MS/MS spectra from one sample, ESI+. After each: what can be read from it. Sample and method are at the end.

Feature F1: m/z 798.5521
184.072 185 C5H15NO4P+
326.306 50 C20H40NO2+
520.497 52
538.518 999 C34H68NO3+
539.523 417
540.527 38
795.507 35
798.553 132 precursor
-> Ion C40H81NO12P+, likely [M+H]+ of C40H80NO12P; structure open. Likely class: Sphingolipids. tR 644 s.

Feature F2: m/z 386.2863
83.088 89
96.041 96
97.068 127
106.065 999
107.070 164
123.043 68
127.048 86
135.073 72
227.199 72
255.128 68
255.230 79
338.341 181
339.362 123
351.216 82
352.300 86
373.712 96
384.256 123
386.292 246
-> Unknown. tR 737 s.

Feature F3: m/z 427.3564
119.084 146
159.115 136
161.133 122 C12H17+
163.148 142 C12H19+
173.133 116 C13H17+
175.149 291 C13H19+
177.163 184 C13H21+
187.150 147
189.164 234 C14H21+
193.159 217 C13H21O+
201.164 202 C15H21+
203.180 125 C15H23+
215.180 349
407.331 185
409.346 471 C29H45O+ (H2O lost)
410.348 147
425.341 252
427.354 999 precursor
-> The ion is C29H47O2+. tR 625 s.

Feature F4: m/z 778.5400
125.001 35
184.073 999 C5H15NO4P+
185.074 37
693.997 35
776.575 37
778.534 162 precursor
-> Level 3: PC 36:6 | C44H76NO8P | [M+H]+. tR 697 s.

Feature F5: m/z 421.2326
141.089 12 C6H14NaO2+
146.982 94 C2H5NaO4P+
164.994 9
203.043 22 C6H13NaO4P+
221.054 63 C6H15NaO5P+
321.143 220 C12H27NaO6P+ (C6H12O lost)
322.148 21
421.232 999 precursor
-> Ion C18H39NaO7P+, likely [M+Na]+ of C18H39O7P; structure open. Likely class: Organic phosphoric acids and derivatives. tR 474 s.

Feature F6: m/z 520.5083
252.268 37
264.268 999 C18H34N+
265.274 123
282.282 293
283.282 90
490.507 35
502.488 52
517.357 30
517.482 39
517.509 48
518.494 49
520.508 513 precursor
-> Cer 18:1;O2/16:0, C34H67NO3, [M+H-H2O]+; ceramide by its class-specific fragments. Double-bond positions are not determined. tR 833 s.

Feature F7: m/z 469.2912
83.085 43 C6H11+
98.985 209
109.104 32
111.116 77 C8H15+
151.075 33
155.010 999 C3H8O5P+
161.130 34
173.020 179 C3H10O6P+
201.166 32
229.047 340 C6H14O7P+
230.050 47
297.278 69 C19H37O2+ (C3H9O6P lost)
395.255 146 C19H40O6P+ (C3H6O2 lost)
427.354 74
428.350 41
437.343 43
467.354 42
469.290 413 precursor
-> [M+H]+ of LPG O-16:1, C22H45O8P. tR 499 s.

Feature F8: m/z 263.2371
79.052 88
95.086 117 C7H11+ (C11H20O lost)
97.099 108
109.104 67
121.101 164 C9H13+ (C9H18O lost)
156.999 53
161.132 94 C12H17+ (C6H14O lost)
177.162 70
191.175 56
193.162 64
195.171 76
217.165 82
217.199 73
240.867 79
245.226 565 C18H29+ (H2O lost)
245.885 62
258.888 117
263.235 999 precursor
-> The ion is C18H31O+. tR 704 s.

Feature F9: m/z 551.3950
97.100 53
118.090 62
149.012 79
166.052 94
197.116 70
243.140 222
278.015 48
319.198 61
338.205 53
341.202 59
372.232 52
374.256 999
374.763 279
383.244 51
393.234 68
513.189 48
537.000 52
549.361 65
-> No confident match or formula. tR 544 s.

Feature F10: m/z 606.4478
104.107 192 C5H14NO+
125.000 21
184.073 676 C5H15NO4P+
185.080 31 C9H13O4+
339.220 22
461.225 22
588.440 61
603.399 45
603.491 22
606.449 999 precursor
-> [M+H]+ of LPC 24:1, C32H64NO7P (rule-based lipid annotation). tR 628 s.

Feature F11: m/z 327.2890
81.070 309 C6H9+
83.085 417 C6H11+
95.085 246 C7H11+
97.101 433 C7H13+
109.102 262 C8H13+
111.116 245 C8H15+
123.117 214 C9H15+
133.100 195 C10H13+ (C10H26O3 lost)
135.118 184
161.132 159 C12H17+ (C8H22O3 lost)
179.143 183 C12H19O+ (C8H20O2 lost)
179.180 176 C13H23+ (C7H16O3 lost)
245.226 443 C18H29+ (C2H10O3 lost)
263.237 999 C18H31O+ (C2H8O2 lost)
264.240 158
281.247 958 C18H33O2+ (C2H6O lost)
282.250 211
327.289 363 precursor
-> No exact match. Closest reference: FA 18:2 ethyl ester ([M+H]+ 309.2788), shifted by +18.0106 (+H2O). Ion formula C20H39O3+. Suggests water added: a hydrated form, or a less dehydrated ion of the same compound. The scaffold is a hypothesis. tR 575 s.

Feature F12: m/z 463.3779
81.069 31
109.067 34
109.100 43 C8H13+
127.075 96 C7H11O2+
139.076 305 C8H11O2+
145.104 46
149.098 29
167.072 34
177.090 51 C11H13O2+
181.122 33 C11H17O2+
221.157 34
319.301 91
347.331 37 C24H43O+ (C5H8O3 lost)
417.371 67 C28H49O2+ (CH2O2 lost)
418.372 41
445.367 225 C29H49O3+ (H2O lost)
446.365 33
463.378 999 precursor
-> The ion is C29H51O4+. tR 714 s.
Structure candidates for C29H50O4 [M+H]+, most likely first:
0.31 Alpha-Tocospiro A, CC(=O)C1(O)C(C)=C(C)C(=O)C12CCC(C)(CCCC(C)CCCC(C)CCCC(C)C)O2
0.12 CC(=O)C12OC(C)(CCCC(C)CCCC(C)CCCC(C)C)CCC1(O)C(=O)C(C)=C2C
0.09 CC1=C2CCC(C)(CCCC(C)CCCC(C)CCCC(C)C)OC23OC3(C)C(C)(O)C1=O
0.05 CC1=C(C)C(=O)C2(CCC(C)(CCCC(C)CCCC(C)CCCC(C)C)O2)C(C)(O)C1=O
0.43 something else

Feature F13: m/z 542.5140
123.117 36 C9H15+
240.278 54
252.267 175
254.250 58
256.261 43
266.283 56
270.280 421 C17H36NO+
272.259 48 C16H34NO2+
285.296 39
288.285 47
312.290 57 C19H38NO2+
488.486 57
506.489 184
507.499 69
524.503 598 C33H66NO3+ (H2O lost)
525.510 165
540.407 72
542.514 999 precursor
-> Ion C33H68NO4+, likely [M+H]+ of C33H67NO4; structure open. Likely class: Sphingolipids. tR 761 s.

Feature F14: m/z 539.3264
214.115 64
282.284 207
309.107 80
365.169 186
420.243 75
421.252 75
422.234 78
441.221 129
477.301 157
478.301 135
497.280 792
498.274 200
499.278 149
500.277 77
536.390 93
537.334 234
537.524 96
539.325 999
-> Not annotated. tR 750 s.

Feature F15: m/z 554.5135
95.085 43 C7H11+
123.120 100
135.117 55 C10H15+
252.269 282 C17H34N+
253.273 87
264.269 999 C18H34N+
265.272 109
272.259 75 C16H34NO2+
282.281 138
318.299 55
506.493 58 C33H64NO2+ (CH4O2 lost)
518.493 165 C34H64NO2+ (2 H2O lost)
536.504 515 C34H66NO3+ (H2O lost)
537.501 188
538.531 54
539.521 49
551.632 39
554.511 44 precursor
-> Ion C34H68NO4+, likely [M+H]+ of C34H67NO4; structure open. Likely class: Organooxygen compounds. tR 801 s.

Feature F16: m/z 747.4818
184.073 102 C9H12O4+•
385.235 999 C22H34NaO4+
386.238 244
-> The ion is C44H68NaO8+. Likely class: Benzene and substituted derivatives. tR 652 s.

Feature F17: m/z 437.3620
97.101 117 C7H13+
119.090 83
123.044 419 C7H7O2+
135.118 114
149.060 83 C9H9O2+
163.077 166
189.132 117
219.175 114
332.271 86
339.297 117
345.236 95
401.338 309
402.354 126
419.253 131
419.353 999 C27H47O3+ (H2O lost)
420.357 216
433.946 83
435.217 100
-> The ion is C27H49O4+. tR 535 s.

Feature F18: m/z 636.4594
110.105 75
123.115 79
161.133 81 C12H17+
177.056 136
181.001 84
211.203 79
254.249 66
264.266 171
282.278 118 C18H36NO+
322.182 83
339.181 118
453.430 97 C29H57O3+ (C4H10NO5P lost)
495.439 856 C31H59O4+ (C2H8NO4P lost)
496.447 489
523.456 95
620.592 108
633.507 999
634.500 309
-> [M+H]+ of PE 28:0, C33H66NO8P (rule-based lipid annotation). Sum composition; the individual chains are not resolved. tR 717 s.

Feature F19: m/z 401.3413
137.059 999 C8H9O2+
138.063 68
151.074 84
163.074 143
165.090 37
173.095 61 C12H13O+
177.091 359 C11H13O2+
191.107 169
381.313 38
399.284 33
399.326 76
401.338 135 precursor
-> The ion is C27H45O2+. Likely class: Prenol lipids. tR 617 s.
Structure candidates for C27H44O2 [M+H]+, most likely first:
0.30 CC(=CCCC1(C)CCc2cc(O)cc(C)c2O1)CCCC(C)CCCC(C)C
0.70 something else

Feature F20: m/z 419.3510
125.059 71 C7H9O2+
141.054 33 C7H9O3+
149.024 23
153.055 733 C8H9O3+
154.057 39
419.352 999 precursor
-> Ion C27H47O3+, likely [M+H]+ of C27H46O3; structure open. tR 747 s.
Structure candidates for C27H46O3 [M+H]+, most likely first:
0.08 CCCCCCCCCCCCCCCCCCCCC1=CC(=O)C=C(OC)C1=O (in silico)
0.04 COc1c(O)cc(O)cc1CCC(C)CCCC(C)CCCC(C)CCC=C(C)C
0.88 something else

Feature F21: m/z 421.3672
85.101 33 C6H13+
123.043 610 C7H7O2+
124.043 32
137.062 31
151.075 28 C9H11O2+
155.011 43
277.214 28
311.229 31
347.294 25 C23H39O2+ (C4H10O lost)
356.196 23
375.291 68
379.296 28
403.356 439 C27H47O2+ (H2O lost)
404.366 123 C27H48O2+•
419.188 35
419.311 23
419.344 25
421.369 999 precursor
-> Ion C27H49O3+, likely [M+H]+ of C27H48O3; structure open. tR 632 s.

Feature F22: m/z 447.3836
97.100 50 C7H13+
135.080 368 C9H11O+
137.132 42 C10H17+
139.079 62
163.075 178 C10H11O2+
163.111 83 C11H15O+
165.090 742 C10H13O2+
166.097 102
181.083 48
183.216 52
191.106 71 C12H15O2+
428.358 44
429.373 579 C29H49O2+ (H2O lost)
430.373 86
445.240 83
445.332 55
445.364 86
447.383 999 precursor
-> Ion C29H51O3+, likely [M+H]+ of C29H50O3; structure open. Likely class: Prenol lipids. tR 799 s.
Structure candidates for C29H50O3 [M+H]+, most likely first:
0.49 Tocopherylquinone, CC1=C(C)C(=O)C(CCC(C)(O)CCCC(C)CCCC(C)CCCC(C)C)=C(C)C1=O
0.08 CC1=C(C)C2(O)OC(C)(CCCC(C)CCCC(C)CCCC(C)C)CCC2=C(C)C1=O
0.07 Cc1c(O)c(C)c2c(c1CO)OC(C)(CCCC(C)CCCC(C)CCCC(C)C)CC2
0.04 CC1=C(C)C(=O)C2(CCC(C)CCCC(C)CCCC(C)CCCC(C)C)OC2(C)C1=O
0.03 CC1=C(C)C2=C(CCC(C)(CCCC(C)CCCC(C)CCCC(C)C)O2)C(C)(O)C1=O
0.29 something else

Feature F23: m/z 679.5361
123.117 38
266.282 46
284.292 50
294.283 34
308.293 92
326.306 72 C20H40NO2+
327.314 36
518.494 31
520.506 70
536.504 491 C34H66NO3+ (C2H10NO4P lost)
537.504 312
538.520 999 C34H68NO3+ (C2H8NO4P lost)
539.523 279
540.534 33
607.400 43
663.433 50
677.521 213
679.535 271 precursor
-> [M+H]+ of PE-Cer 34:0;O3, C36H75N2O7P. tR 688 s.

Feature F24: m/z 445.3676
137.094 71
144.076 57
149.094 153
149.132 79 C11H17+
151.074 128
155.011 157
165.055 61 C9H9O3+
165.091 384 C10H13O2+
166.094 94
183.040 251
201.043 61
205.125 216
231.133 67
317.246 69
399.328 61
425.341 84
427.356 999 C29H47O2+ (H2O lost)
428.365 163 C29H48O2+•
-> The ion is C29H49O3+. tR 606 s.

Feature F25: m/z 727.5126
372.243 200
372.743 73
375.250 999 C21H36NaO4+
376.254 183
548.375 62
548.872 36
-> The ion is C42H72NaO8+. tR 506 s.

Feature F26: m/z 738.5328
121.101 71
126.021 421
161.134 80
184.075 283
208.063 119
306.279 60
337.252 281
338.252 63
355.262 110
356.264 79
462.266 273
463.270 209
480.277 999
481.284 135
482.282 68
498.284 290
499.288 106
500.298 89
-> Not annotated. tR 626 s.

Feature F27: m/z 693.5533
87.043 36
184.072 130 C5H15NO4P+
266.287 46
284.295 34
308.294 83 C20H38NO+
326.305 121 C20H40NO2+
327.309 45
439.315 36
534.520 43
550.516 396
551.515 117 C34H67N2O3+ (C3H11O4P lost)
552.533 999 C35H70NO3+ (C2H8NO4P lost)
553.537 416
554.547 46
690.552 32
691.457 43
691.542 142
693.561 265 precursor
-> The ion is C37H78N2O7P+. Likely class: Organic phosphoric acids and derivatives. tR 716 s.

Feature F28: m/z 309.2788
81.070 373 C6H9+
83.085 229 C6H11+
95.086 164 C7H11+
97.102 212 C7H13+
109.100 207
121.101 206 C9H13+ (C11H24O2 lost)
133.102 146 C10H13+ (C10H24O2 lost)
147.117 199 C11H15+ (C9H22O2 lost)
151.111 116
161.135 219
179.180 99 C13H23+ (C7H14O2 lost)
193.161 127
227.201 102 C14H27O2+ (C6H10 lost)
245.226 755 C18H29+ (C2H8O2 lost)
246.231 145
263.237 999 C18H31O+ (C2H6O lost)
264.241 193
309.277 454 precursor
-> The ion is C20H37O2+. Likely class: Fatty Acyls. tR 704 s.

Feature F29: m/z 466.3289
142.026 13 C2H9NO4P+
155.011 31 C3H8O5P+
198.053 16 C5H13NO5P+
294.315 305 C20H40N+ (C3H9O6P lost)
295.319 62
312.326 94 C20H42NO+ (C3H7O5P lost)
313.329 26
392.291 19 C20H43NO4P+ (C3H6O2 lost)
423.285 18
448.316 33
449.315 11
466.329 999 precursor
-> Ion C23H49NO6P+, likely [M+H]+ of C23H48NO6P; structure open. Likely class: Glycerophospholipids. tR 518 s.
Structure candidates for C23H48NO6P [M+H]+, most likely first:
0.09 CCCCCCCCC=CCCCCCCCCNCCOP(=O)(O)OCC(O)CO (in silico)
0.91 something else

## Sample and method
Sample origin: Mus musculus
Acquired on: maXis
Preparation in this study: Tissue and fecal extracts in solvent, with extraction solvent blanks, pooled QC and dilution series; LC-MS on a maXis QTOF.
Dataset: CalTech murine model autism study
